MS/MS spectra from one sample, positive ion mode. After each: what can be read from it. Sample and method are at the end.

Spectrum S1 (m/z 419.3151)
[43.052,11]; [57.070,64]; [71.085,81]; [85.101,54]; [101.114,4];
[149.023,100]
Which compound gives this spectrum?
Neutral formula C26H42O4 ([M+H]+); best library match Bis(3,5,5-trimethylhexyl) phthalate, SMILES CC(CCOC(=O)c1ccccc1C(=O)OCCC(C)CC(C)(C)C)CC(C)(C)C. Stereochemistry is not determined. Elutes at 114.1 min.
Assigned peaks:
- 149.023: C8H5O3+
- 85.101: C6H13+
- 71.085: C5H11+
- 57.070: C4H9+

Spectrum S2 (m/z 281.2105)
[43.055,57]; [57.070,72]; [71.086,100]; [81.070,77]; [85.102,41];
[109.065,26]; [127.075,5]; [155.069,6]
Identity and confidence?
The ion is C17H29O3+. Elutes at 114.2 min.
Assigned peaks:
- 155.069: C8H11O3+
- 127.075: C7H11O2+
- 109.065: C7H9O+
- 85.102: C6H13+
- 81.070: C6H9+
- 71.086: C5H11+
- 57.070: C4H9+
- 43.055: C3H7+

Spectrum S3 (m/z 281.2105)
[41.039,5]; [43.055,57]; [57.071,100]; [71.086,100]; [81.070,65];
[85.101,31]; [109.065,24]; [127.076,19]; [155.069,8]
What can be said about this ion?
The ion is C17H29O3+. Elutes at 114.2 min.
Assigned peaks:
- 127.076: C7H11O2+
- 109.065: C7H9O+
- 85.101: C6H13+
- 81.070: C6H9+
- 71.086: C5H11+
- 57.071: C4H9+
- 43.055: C3H7+
- 41.039: C3H5+

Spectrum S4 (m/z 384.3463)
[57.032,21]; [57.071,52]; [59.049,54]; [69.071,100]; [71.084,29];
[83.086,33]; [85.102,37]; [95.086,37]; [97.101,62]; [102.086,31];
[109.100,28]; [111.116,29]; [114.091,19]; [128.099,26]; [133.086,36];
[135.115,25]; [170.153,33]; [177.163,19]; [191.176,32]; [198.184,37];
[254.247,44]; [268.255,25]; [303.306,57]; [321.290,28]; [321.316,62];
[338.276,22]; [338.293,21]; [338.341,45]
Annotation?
Ion C23H46NO3+, likely [M+H]+ of C23H45NO3; structure open. Elutes at 114.2 min.
Chance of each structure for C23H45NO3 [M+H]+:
- 23-amino-23-oxotricosanoic acid, NC(=O)CCCCCCCCCCCCCCCCCCCCCC(=O)O (0.19)
- not listed (0.81)
Assigned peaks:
- 338.341: C22H44NO+ (loss of CH2O2)
- 321.316: C22H41O+ (loss of CH5NO2)
- 303.306: C22H39+ (loss of CH7NO3)
- 254.247: C16H32NO+
- 198.184: C12H24NO+
- 177.163: C13H21+
- 170.153: C10H20NO+
- 114.091: C6H12NO+
- 111.116: C8H15+
- 109.100: C8H13+
- 97.101: C7H13+
- 95.086: C7H11+
- 85.102: C6H13+
- 83.086: C6H11+
- 69.071: C5H9+
- 59.049: C3H7O+
- 57.071: C4H9+

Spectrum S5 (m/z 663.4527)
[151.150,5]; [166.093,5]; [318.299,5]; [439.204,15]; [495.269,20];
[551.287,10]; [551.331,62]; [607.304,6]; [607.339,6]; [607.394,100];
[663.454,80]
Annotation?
C42H63O4P, seen as [M+H]+; assigned to Tris(2,4-di-tert-butylphenyl)phosphate, CC(C)(C)c1ccc(OP(=O)(Oc2ccc(C(C)(C)C)cc2C(C)(C)C)Oc2ccc(C(C)(C)C)cc2C(C)(C)C)c(C(C)(C)C)c1. Likely class: Organic phosphoric acids and derivatives. Elutes at 114.3 min.
Chance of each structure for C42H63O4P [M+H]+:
- Tris(2,4-di-tert-butylphenyl)phosphate, CC(C)(C)c1ccc(OP(=O)(Oc2ccc(C(C)(C)C)cc2C(C)(C)C)Oc2ccc(C(C)(C)C)cc2C(C)(C)C)c(C(C)(C)C)c1 (0.90)
- not listed (0.10)
Assigned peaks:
- 663.454: precursor
- 607.394: C38H56O4P+ (loss of C4H8)
- 551.331: C34H48O4P+
- 495.269: C30H40O4P+
- 439.204: C26H32O4P+

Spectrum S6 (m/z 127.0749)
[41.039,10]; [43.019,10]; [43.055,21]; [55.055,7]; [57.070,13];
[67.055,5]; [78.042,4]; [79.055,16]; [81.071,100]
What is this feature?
The ion is C7H11O2+. Elutes at 114.3 min.
Assigned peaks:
- 81.071: C6H9+ (loss of CH2O2)
- 79.055: C6H7+ (loss of CH4O2)
- 67.055: C5H7+ (loss of C2H4O2)
- 57.070: C4H9+ (loss of C3H2O2)
- 55.055: C4H7+ (loss of C3H4O2)
- 43.055: C3H7+ (loss of C4H4O2)
- 43.019: C2H3O+ (loss of C5H8O)
- 41.039: C3H5+ (loss of C4H6O2)

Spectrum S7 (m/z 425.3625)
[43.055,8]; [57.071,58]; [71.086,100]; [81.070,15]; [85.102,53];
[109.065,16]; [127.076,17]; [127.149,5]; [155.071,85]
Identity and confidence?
Level 2: DINCH | C26H48O4 | [M+H]+ | CC(C)CCCCCCOC(=O)C1CCCCC1C(=O)OCCCCCCC(C)C. Elutes at 114.3 min.
Assigned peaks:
- 155.071: C8H11O3+
- 127.149: C9H19+ (piece *CCCCCCC(C)C)
- 127.076: C7H11O2+
- 109.065: C7H9O+
- 85.102: C6H13+ (piece *CCCC(C)C)
- 81.070: C6H9+
- 71.086: C5H11+ (piece *CCC(C)C)
- 57.071: C4H9+ (piece *CC(C)C)

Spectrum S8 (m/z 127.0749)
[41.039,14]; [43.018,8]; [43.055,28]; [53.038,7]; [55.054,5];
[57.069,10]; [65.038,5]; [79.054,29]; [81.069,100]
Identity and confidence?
The ion is C7H11O2+. Elutes at 114.3 min.
Assigned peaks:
- 81.069: C6H9+ (loss of CH2O2)
- 79.054: C6H7+ (loss of CH4O2)
- 65.038: C5H5+ (loss of C2H6O2)
- 57.069: C4H9+ (loss of C3H2O2)
- 55.054: C4H7+ (loss of C3H4O2)
- 53.038: C4H5+ (loss of C3H6O2)
- 43.055: C3H7+ (loss of C4H4O2)
- 43.018: C2H3O+ (loss of C5H8O)
- 41.039: C3H5+ (loss of C4H6O2)

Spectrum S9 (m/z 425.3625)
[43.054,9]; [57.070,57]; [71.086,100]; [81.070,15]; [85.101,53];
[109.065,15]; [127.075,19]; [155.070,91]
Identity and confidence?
Putatively DINCH (C26H48O4, [M+H]+): CC(C)CCCCCCOC(=O)C1CCCCC1C(=O)OCCCCCCC(C)C. Elutes at 114.3 min.
Assigned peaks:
- 155.070: C8H11O3+
- 127.075: C7H11O2+
- 109.065: C7H9O+
- 85.101: C6H13+ (piece *CCCC(C)C)
- 81.070: C6H9+
- 71.086: C5H11+ (piece *CCC(C)C)
- 57.070: C4H9+ (piece *CC(C)C)

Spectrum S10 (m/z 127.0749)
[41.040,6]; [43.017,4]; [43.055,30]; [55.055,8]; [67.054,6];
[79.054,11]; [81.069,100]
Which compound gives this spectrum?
The ion is C7H11O2+. Elutes at 114.4 min.
Assigned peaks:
- 81.069: C6H9+ (loss of CH2O2)
- 79.054: C6H7+ (loss of CH4O2)
- 67.054: C5H7+ (loss of C2H4O2)
- 55.055: C4H7+ (loss of C3H4O2)
- 43.055: C3H7+ (loss of C4H4O2)
- 43.017: C2H3O+ (loss of C5H8O)
- 41.040: C3H5+ (loss of C4H6O2)

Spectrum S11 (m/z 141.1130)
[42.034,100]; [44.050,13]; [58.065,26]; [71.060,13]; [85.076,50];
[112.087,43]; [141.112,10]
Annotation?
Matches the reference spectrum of Methenamine. Formula C6H12N4, ion [M+H]+, structure C1N2CN3CN1CN(C2)C3. Belongs to Triazinanes. Elutes at 114.4 min.
Assigned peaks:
- 112.087: C5H10N3+ (loss of CH3N)
- 85.076: C4H9N2+ (loss of C2H4N2)
- 71.060: C3H7N2+ (loss of C3H6N2)
- 58.065: C3H8N+ (loss of C3H5N3)
- 44.050: C2H6N+ (loss of C4H7N3)
- 42.034: C2H4N+ (loss of C4H9N3)

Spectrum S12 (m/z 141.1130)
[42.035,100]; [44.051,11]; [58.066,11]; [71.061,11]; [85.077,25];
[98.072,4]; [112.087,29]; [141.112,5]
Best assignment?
C6H12N4, seen as [M+H]+. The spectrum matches Methenamine, C1N2CN3CN1CN(C2)C3 (MSI level 2). Elutes at 114.4 min.
Assigned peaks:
- 112.087: C5H10N3+ (loss of CH3N)
- 98.072: C4H8N3+ (loss of C2H5N)
- 85.077: C4H9N2+ (loss of C2H4N2)
- 71.061: C3H7N2+ (loss of C3H6N2)
- 58.066: C3H8N+ (loss of C3H5N3)
- 44.051: C2H6N+ (loss of C4H7N3)
- 42.035: C2H4N+ (loss of C4H9N3)

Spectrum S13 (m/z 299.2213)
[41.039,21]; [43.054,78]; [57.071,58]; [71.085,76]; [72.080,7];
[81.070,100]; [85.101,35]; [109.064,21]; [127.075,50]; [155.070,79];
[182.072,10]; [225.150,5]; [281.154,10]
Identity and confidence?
Ion C17H31O4+, likely [M+H]+ of C17H30O4; structure open. Elutes at 114.5 min.
Chance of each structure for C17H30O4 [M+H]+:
- 2-(7-methyloctoxycarbonyl)cyclohexane-1-carboxylic acid, CC(C)CCCCCCOC(=O)C1CCCCC1C(=O)O (in silico) (0.07)
- Mono-isononyl-cyclohexane-1,2-dicarboxylate, CCCCC(C)CCCOC(=O)C1CCCCC1C(=O)O (0.05)
- not listed (0.88)
Assigned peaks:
- 155.070: C8H11O3+
- 127.075: C7H11O2+
- 109.064: C7H9O+
- 85.101: C6H13+
- 81.070: C6H9+
- 71.085: C5H11+
- 43.054: C3H7+
- 41.039: C3H5+

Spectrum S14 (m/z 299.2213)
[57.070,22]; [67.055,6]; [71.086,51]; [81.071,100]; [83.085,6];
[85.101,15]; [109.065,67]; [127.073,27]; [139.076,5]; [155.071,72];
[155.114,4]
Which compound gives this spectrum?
Ion C17H31O4+, likely [M+H]+ of C17H30O4; structure open. Elutes at 114.5 min.
Chance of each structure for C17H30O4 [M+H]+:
- 2-(7-methyloctoxycarbonyl)cyclohexane-1-carboxylic acid, CC(C)CCCCCCOC(=O)C1CCCCC1C(=O)O (in silico) (0.07)
- Mono-isononyl-cyclohexane-1,2-dicarboxylate, CCCCC(C)CCCOC(=O)C1CCCCC1C(=O)O (0.05)
- not listed (0.88)
Assigned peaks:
- 155.071: C8H11O3+
- 139.076: C8H11O2+
- 109.065: C7H9O+
- 85.101: C6H13+
- 83.085: C6H11+
- 81.071: C6H9+
- 71.086: C5H11+
- 67.055: C5H7+
- 57.070: C4H9+

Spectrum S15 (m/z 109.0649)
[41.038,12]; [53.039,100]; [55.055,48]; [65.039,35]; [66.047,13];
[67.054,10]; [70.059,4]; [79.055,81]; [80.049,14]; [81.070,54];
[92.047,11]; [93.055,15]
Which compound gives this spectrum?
The ion is C7H9O+. May be an in-source fragment of S13. Elutes at 114.5 min.
Assigned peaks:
- 81.070: C6H9+ (loss of CO)
- 79.055: C6H7+ (loss of CH2O)
- 67.054: C5H7+ (loss of C2H2O)
- 65.039: C5H5+ (loss of C2H4O)
- 55.055: C4H7+ (loss of C3H2O)
- 53.039: C4H5+ (loss of C3H4O)
- 41.038: C3H5+ (loss of C4H4O)

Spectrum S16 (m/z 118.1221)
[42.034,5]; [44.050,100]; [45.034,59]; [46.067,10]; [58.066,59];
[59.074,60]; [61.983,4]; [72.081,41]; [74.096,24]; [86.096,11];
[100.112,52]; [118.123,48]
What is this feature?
Level 2: N,N-Diethylethanolamine | C6H15NO | [M+H]+ | C(CO)N(CC)CC No standard was run, so an isomer is possible. Elutes at 114.5 min.
Assigned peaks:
- 118.123: precursor
- 100.112: C6H14N+ (loss of H2O)
- 74.096: C4H12N+ (loss of C2H4O)
- 72.081: C4H10N+ (loss of C2H6O)
- 58.066: C3H8N+ (loss of C3H8O)
- 45.034: C2H5O+ (loss of C4H11N)
- 44.050: C2H6N+ (loss of C4H10O)

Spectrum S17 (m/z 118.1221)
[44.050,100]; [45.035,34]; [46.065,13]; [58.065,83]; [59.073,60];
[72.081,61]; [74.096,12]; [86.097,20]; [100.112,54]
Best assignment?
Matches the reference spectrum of N,N-Diethylethanolamine. Formula C6H15NO, ion [M+H]+, structure CCN(CC)CCO. Elutes at 114.6 min.
Assigned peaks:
- 100.112: C6H14N+ (loss of H2O)
- 74.096: C4H12N+ (loss of C2H4O)
- 72.081: C4H10N+ (loss of C2H6O)
- 58.065: C3H8N+ (loss of C3H8O)
- 46.065: C2H8N+ (loss of C4H8O)
- 45.035: C2H5O+ (loss of C4H11N)
- 44.050: C2H6N+ (loss of C4H10O)

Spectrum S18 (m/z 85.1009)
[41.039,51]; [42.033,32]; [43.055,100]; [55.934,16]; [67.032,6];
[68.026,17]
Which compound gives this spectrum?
The ion is C6H13+. Elutes at 114.6 min.
Assigned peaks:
- 43.055: C3H7+ (loss of C3H6)
- 41.039: C3H5+ (loss of C3H8)

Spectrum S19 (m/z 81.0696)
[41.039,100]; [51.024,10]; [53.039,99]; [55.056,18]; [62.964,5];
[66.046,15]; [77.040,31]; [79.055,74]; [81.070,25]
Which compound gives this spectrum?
Tentative composition C6H9+. May be an in-source fragment. Elutes at 114.7 min.
Assigned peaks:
- 81.070: precursor
- 53.039: C4H5+ (loss of C2H4)
- 51.024: C4H3+ (loss of C2H6)
- 41.039: C3H5+ (loss of C3H4)

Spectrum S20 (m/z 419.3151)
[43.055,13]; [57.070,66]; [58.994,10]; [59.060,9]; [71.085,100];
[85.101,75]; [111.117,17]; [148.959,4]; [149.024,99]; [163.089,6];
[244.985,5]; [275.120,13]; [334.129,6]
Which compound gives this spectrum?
[M+H]+ of Bis(3,5,5-trimethylhexyl) phthalate (C26H42O4); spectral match. CC(CCOC(=O)c1ccccc1C(=O)OCCC(C)CC(C)(C)C)CC(C)(C)C The spectrum does not separate it from Maxacalcitol (C=C1C(=CC=C2CCCC3(C)C2CCC3C(C)OCCC(C)(C)O)CC(O)CC1O). Elutes at 114.7 min.
Assigned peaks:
- 149.024: C8H5O3+
- 85.101: C6H13+
- 71.085: C5H11+
- 57.070: C4H9+
- 43.055: C3H7+

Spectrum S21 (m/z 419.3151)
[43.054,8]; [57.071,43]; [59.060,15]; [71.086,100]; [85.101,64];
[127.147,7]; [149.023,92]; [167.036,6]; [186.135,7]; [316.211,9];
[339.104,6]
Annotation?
Neutral formula C26H42O4 ([M+H]+); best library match Bis(3,5,5-trimethylhexyl) phthalate, SMILES CC(CCOC(=O)c1ccccc1C(=O)OCCC(C)CC(C)(C)C)CC(C)(C)C. Could also be Diisononyl phthalate (CC(C)CCCCCCOC(=O)c1ccccc1C(=O)OCCCCCCC(C)C). Elutes at 114.8 min.
Assigned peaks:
- 149.023: C8H5O3+
- 85.101: C6H13+
- 71.086: C5H11+
- 57.071: C4H9+
- 43.054: C3H7+

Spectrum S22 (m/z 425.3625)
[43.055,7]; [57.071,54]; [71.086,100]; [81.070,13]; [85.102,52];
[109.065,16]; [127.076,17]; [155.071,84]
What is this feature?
Level 2: DINCH | C26H48O4 | [M+H]+ | CC(C)CCCCCCOC(=O)C1CCCCC1C(=O)OCCCCCCC(C)C. Elutes at 114.8 min.
Assigned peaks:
- 155.071: C8H11O3+
- 127.076: C7H11O2+
- 109.065: C7H9O+
- 85.102: C6H13+ (piece *CCCC(C)C)
- 81.070: C6H9+
- 71.086: C5H11+ (piece *CCC(C)C)
- 57.071: C4H9+ (piece *CC(C)C)

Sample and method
Sample origin: Homo sapiens
Instrument: 6545 Q-TOF LC/MS
Run details: blank injection
Dataset: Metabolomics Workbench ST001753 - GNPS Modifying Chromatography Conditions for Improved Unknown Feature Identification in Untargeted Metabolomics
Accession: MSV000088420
